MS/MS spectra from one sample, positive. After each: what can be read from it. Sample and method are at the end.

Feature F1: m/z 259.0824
strong (>30%): 259.082 [C12H11N4O3+ precursor]
medium (5-30%): 188.082 [C10H10N3O+ (loss of C2HNO2)] 232.072 [C11H10N3O3+ (loss of HCN)]
weak (<5%): 170.071 [C10H8N3+ (loss of C2H3NO3)] 214.061 [C11H8N3O2+ (loss of CH3NO)] 216.077 [C11H10N3O2+ (loss of HNCO)] 249.222
Assignment: Ion C12H11N4O3+, likely [M+H]+ of C12H10N4O3; structure open. Confidence 0.98. Eluted at 141 s.
Chance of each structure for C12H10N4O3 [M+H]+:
- 8-methoxy-7-methyl-1H-benzo[g]pteridine-2,4-dione, COc1cc2nc3[nH]c(=O)[nH]c(=O)c3nc2cc1C 10%
- 11-hydroxylumichrome, Cc1cc2nc3[nH]c(=O)[nH]c(=O)c3nc2cc1CO 7%
- other 83%

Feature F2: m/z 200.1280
strong (>30%): 74.097 [C4H12N+] 128.951 182.118 [C10H16NO2+ (loss of H2O)] 200.128 [C10H18NO3+ precursor]
medium (5-30%): 83.086 [C6H11+] 100.076 [C5H10NO+] 113.963 135.946 146.961 153.957 155.975 158.961 177.956
weak (<5%): 70.959 75.100 131.974
Assignment: Ion formula C10H18NO3+; adduct and structure open. Confidence 0.99. Eluted at 110 s.

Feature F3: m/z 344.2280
strong (>30%): 89.060 [C4H9O2+] 133.086 [C6H13O3+]
medium (5-30%): 177.112 [C8H17O4+] 327.201 [C14H31O8+ (loss of NH3)]
weak (<5%): 283.176
Assignment: heptaethylene glycol, OCCOCCOCCOCCOCCOCCOCCO; C14H30O8, [M+NH4]+. No standard was run. Confidence 0.96. Eluted at 135 s.
Chance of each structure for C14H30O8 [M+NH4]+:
- heptaethylene glycol, OCCOCCOCCOCCOCCOCCOCCO 96%
- other 4%

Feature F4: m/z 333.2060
strong (>30%): 269.189 [C19H25O+ (loss of CH2O2 + H2O)] 315.195 [C20H27O3+ (loss of H2O)] 333.205 [C20H29O4+ precursor]
medium (5-30%): 86.097 91.075 [C4H11O2+] 109.897 117.110 133.101 [C10H13+] 142.187 147.080 [C10H11O+] 149.096 [C10H13O+] 237.772 241.196 [C18H25+ (loss of C2H4O4)] 251.179 [C19H23+ (loss of CH6O4)] 297.182
Assignment: Ion C20H29O4+, likely [M+H]+ of C20H28O4; structure open. Confidence 0.93. Eluted at 136 s.

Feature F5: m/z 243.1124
strong (>30%): 70.065 [C4H8N+] 215.118 [C13H15N2O+ (loss of CO)] 243.112 [C14H15N2O2+ precursor]
medium (5-30%): 91.054 [C7H7+] 118.064 [C8H8N+] 146.061 [C9H8NO+ (loss of C5H7NO)]
weak (<5%): 218.987
Assignment: Ion C14H15N2O2+, likely [M+H]+ of C14H14N2O2; structure open. Confidence 0.85. Eluted at 143 s.
Chance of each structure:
- O=C1NC(=Cc2ccccc2)C(=O)N2CCCC12 as [M+H]+ 41%
- cyclo(-L-Phe-D-6-Hyp), O=C1C(Cc2ccccc2)N=C(O)C2(O)CCCN12 as [M+H-H2O]+ 10%
- O=C1NC(C(O)c2ccccc2)C(=O)N2CCCC12 as [M+H-H2O]+ 6%
- Penicillatide B, O=C1NC(O)(Cc2ccccc2)C(=O)N2CCCC12 as [M+H-H2O]+ 4%
- other 39%

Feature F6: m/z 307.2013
strong (>30%): 122.097 [C8H12N+] 182.118 [C10H16NO2+]
medium (5-30%): 164.107 [C10H14NO+] 247.181 [C15H23N2O+ (loss of C2H4O2)]
weak (<5%): 55.055 83.086 [C6H11+] 84.081 148.179 233.078 307.200 [C17H27N2O3+ precursor]
Assignment: Ion C17H27N2O3+, likely [M+H]+ of C17H26N2O3; structure open. Confidence 0.79. Eluted at 127 s.

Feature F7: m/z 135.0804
strong (>30%): 135.080 [C9H11O+ precursor]
medium (5-30%): 55.018 [C3H3O+ (loss of C6H8)] 79.054 [C6H7+ (loss of C3H4O)] 91.054 [C7H7+ (loss of C2H4O)] 93.070 [C7H9+ (loss of C2H2O)] 105.070 [C8H9+ (loss of CH2O)] 107.049 [C7H7O+ (loss of C2H4)] 107.086 [C8H11+ (loss of CO)] 117.070 [C9H9+ (loss of H2O)]
weak (<5%): 67.054 [C5H7+ (loss of C4H4O)] 99.922 117.959 125.908
Assignment: Ion formula C9H11O+; adduct and structure open. Confidence 1.00. Eluted at 134 s.

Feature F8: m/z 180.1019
strong (>30%): 55.055 [C4H7+] 80.050 [C5H6N+] 101.060 [C5H9O2+ (loss of C5H5N)] 180.102 [C10H14NO2+ precursor]
medium (5-30%): 56.965 59.050 [C3H7O+] 83.049 [C5H7O+ (loss of C5H7NO)] 94.065 [C6H8N+ (loss of C4H6O2)] 113.964 116.972 119.086 [C9H11+ (loss of CH3NO2)] 120.081 [C8H10N+ (loss of C2H4O2)] 150.091 [C9H12NO+ (loss of CH2O)]
weak (<5%): 72.937 97.991 105.070 116.002
Assignment: Ion formula C10H14NO2+; adduct and structure open. Confidence 1.00. Eluted at 139 s.
Chance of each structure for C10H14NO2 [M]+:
- carboxybutylpyridinium, O=C(O)CCCC[n+]1ccccc1 29%
- other 71%

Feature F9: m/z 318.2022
strong (>30%): 159.113 [C7H15N2O2+] 187.108 [C8H15N2O3+]
medium (5-30%): 72.081 [C4H10N+] 86.096 [C5H12N+] 87.056 [C3H7N2O+] 132.102 [C6H14NO2+] 203.082
Assignment: Ion C14H28N3O5+, likely [M+H]+ of C14H27N3O5; structure open. Confidence 0.99. Eluted at 124 s.
Chance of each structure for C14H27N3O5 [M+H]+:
- Ser-Val-Leu, CC(C)CC(NC(=O)C(NC(=O)C(N)CO)C(C)C)C(=O)O 15%
- Ser-Val-Ile, CCC(C)C(NC(=O)C(NC(=O)C(N)CO)C(C)C)C(=O)O 12%
- other 73%

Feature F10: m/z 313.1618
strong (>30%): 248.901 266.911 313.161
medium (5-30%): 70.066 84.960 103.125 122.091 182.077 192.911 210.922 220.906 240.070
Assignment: Unknown. Eluted at 135 s.

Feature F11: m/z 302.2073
strong (>30%): 72.081 [C4H10N+] 143.118 [C7H15N2O+] 171.113 [C8H15N2O2+]
medium (5-30%): 86.985 96.888 132.102 [C6H14NO2+] 146.906 237.909
Assignment: Ion C14H28N3O4+, likely [M+H]+ of C14H27N3O4; structure open. Confidence 0.96. Eluted at 127 s.
Chance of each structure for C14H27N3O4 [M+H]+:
- Ala-Val-Ile, CCC(C)C(NC(=O)C(NC(=O)C(C)N)C(C)C)C(=O)O 17%
- Ala-Val-Leu, CC(C)CC(NC(=O)C(NC(=O)C(C)N)C(C)C)C(=O)O 12%
- other 71%

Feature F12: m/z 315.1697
strong (>30%): 101.060 [C5H9O2+] 215.118 [C13H15N2O+] 315.170 [C18H23N2O3+ precursor]
medium (5-30%): 55.055 [C4H7+] 83.050 [C5H7O+] 109.076 [C6H9N2+] 123.045 [C7H7O2+]
weak (<5%): 59.050 [C3H7O+] 69.935 133.950 163.181 297.113 297.182
Assignment: Best ion formula, uncertain: C18H23N2O3+. Confidence 0.70. Eluted at 145 s.

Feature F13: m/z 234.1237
strong (>30%): 216.113 [C12H14N3O+ (loss of H2O)] 234.124 [C12H16N3O2+ precursor]
medium (5-30%): 171.092 [C11H11N2+ (loss of CH5NO2)] 198.102 [C12H12N3+ (loss of 2 H2O)] 217.118
weak (<5%): 134.071 192.048
Assignment: Best ion formula, uncertain: C12H16N3O2+. Confidence 0.62. Eluted at 135 s.

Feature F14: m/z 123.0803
strong (>30%): 95.086 [C7H11+ (loss of CO)] 123.081 [C8H11O+ precursor]
medium (5-30%): 67.055 [C5H7+ (loss of C3H4O)] 79.018 [C5H3O+ (loss of C3H8)] 79.055 [C6H7+ (loss of C2H4O)] 81.070 [C6H9+ (loss of C2H2O)] 95.049 [C6H7O+ (loss of C2H4)] 100.024 105.070 [C8H9+ (loss of H2O)]
weak (<5%): 55.018 [C3H3O+ (loss of C5H8)] 56.965 70.013 80.057 81.034 [C5H5O+ (loss of C3H6)] 88.024 93.070 [C7H9+ (loss of CH2O)] 96.044 112.990
Assignment: Ion formula C8H11O+; adduct and structure open. Confidence 1.00. Eluted at 127 s.

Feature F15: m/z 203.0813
strong (>30%): 157.076 [C10H9N2+ (loss of CH2O2)] 203.082 [C11H11N2O2+ precursor]
medium (5-30%): 112.112 126.055 [C6H8NO2+ (loss of C5H3N)] 129.139 130.065 [C9H8N+ (loss of C2H3NO2)]
weak (<5%): 65.058
Assignment: Ion C11H11N2O2+, likely [M+H]+ of C11H10N2O2; structure open. Confidence 0.85. Eluted at 119 s.

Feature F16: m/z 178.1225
strong (>30%): 119.049 [C8H7O+ (loss of C3H9N)] 178.122 [C11H16NO+ precursor]
medium (5-30%): 58.066 [C3H8N+] 88.022 91.054 [C7H7+ (loss of C4H9NO)] 93.070 [C7H9+ (loss of C4H7NO)] 131.974 132.970 133.064 [C9H9O+ (loss of C2H7N)] 155.975 161.094
Assignment: Ion formula C11H16NO+; adduct and structure open. Confidence 1.00. Eluted at 105 s.
Chance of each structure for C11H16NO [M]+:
- trimethyl(phenacyl)azanium, C[N+](C)(C)CC(=O)c1ccccc1 23%
- (3-formylphenyl)methyl-trimethylazanium, C[N+](C)(C)Cc1cccc(C=O)c1 18%
- (2-formylphenyl)methyl-trimethylazanium, C[N+](C)(C)Cc1ccccc1C=O 17%
- (4-formylphenyl)methyl-trimethylazanium, C[N+](C)(C)Cc1ccc(C=O)cc1 4%
- other 38%

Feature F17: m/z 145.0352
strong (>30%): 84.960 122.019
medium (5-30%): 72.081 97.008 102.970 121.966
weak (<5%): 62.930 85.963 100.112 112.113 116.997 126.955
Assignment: No annotation. Eluted at 95 s.

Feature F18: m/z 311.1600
strong (>30%): 311.160 [C15H23N2O5+ precursor]
medium (5-30%): 101.060 [C5H9O2+] 193.097 [C10H13N2O2+] 211.108 [C10H15N2O3+]
weak (<5%): 53.966 55.055 [C4H7+] 83.049 [C5H7O+] 112.039 [C5H6NO2+] 130.035 149.071 [C8H9N2O+] 211.053 251.147 293.150 [C15H21N2O4+ (loss of H2O)] 299.004
Assignment: Best ion formula, uncertain: C15H23N2O5+. Confidence 0.68. Eluted at 137 s.
Chance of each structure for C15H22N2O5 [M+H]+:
- 5-[[3-(4-carboxybutoxy)-2-pyridinyl]amino]pentanoic acid, O=C(O)CCCCNc1ncccc1OCCCCC(=O)O 31%
- O=C(O)CCCCN(CCCCC(=O)O)c1ncccc1O (in silico) 3%
- other 66%

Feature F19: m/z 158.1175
strong (>30%): 97.065 [C6H9O+ (loss of C2H7NO)] 158.118 [C8H16NO2+ precursor]
medium (5-30%): 55.055 [C4H7+] 69.070 [C5H9+ (loss of C3H7NO2)] 97.101 [C7H13+ (loss of CH3NO2)]
weak (<5%): 55.935 57.034 [C3H5O+] 70.065 [C4H8N+ (loss of C4H8O2)] 95.086 [C7H11+ (loss of CH5NO2)] 98.068 111.968 112.112 [C7H14N+ (loss of CH2O2)] 117.959 125.002 128.951 140.107 [C8H14NO+ (loss of H2O)] 146.961
Assignment: Ion formula C8H16NO2+; adduct and structure open. Confidence 1.00. Eluted at 121 s.

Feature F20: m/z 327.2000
strong (>30%): 89.060 [C4H9O2+] 133.086 [C6H13O3+]
medium (5-30%): 177.112 [C8H17O4+]
weak (<5%): 155.119 256.122
Assignment: heptaethylene glycol, OCCOCCOCCOCCOCCOCCOCCO; C14H30O8, [M+H]+. No standard was run. Confidence 0.97. Eluted at 133 s.
Chance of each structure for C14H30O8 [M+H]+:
- heptaethylene glycol, OCCOCCOCCOCCOCCOCCOCCO 97%
- other 3%

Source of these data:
Sample origin: Rattus norvegicus
Instrument: Q Exactive
Preparation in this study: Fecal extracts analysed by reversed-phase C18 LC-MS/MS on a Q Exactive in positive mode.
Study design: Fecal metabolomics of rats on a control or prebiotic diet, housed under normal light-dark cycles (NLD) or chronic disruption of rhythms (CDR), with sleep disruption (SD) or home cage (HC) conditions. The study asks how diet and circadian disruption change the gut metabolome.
This injection: treatment: prebiotic diet; setting: normal light-dark cycle; material: feces
Study: ONR Primary - Rat - fecal
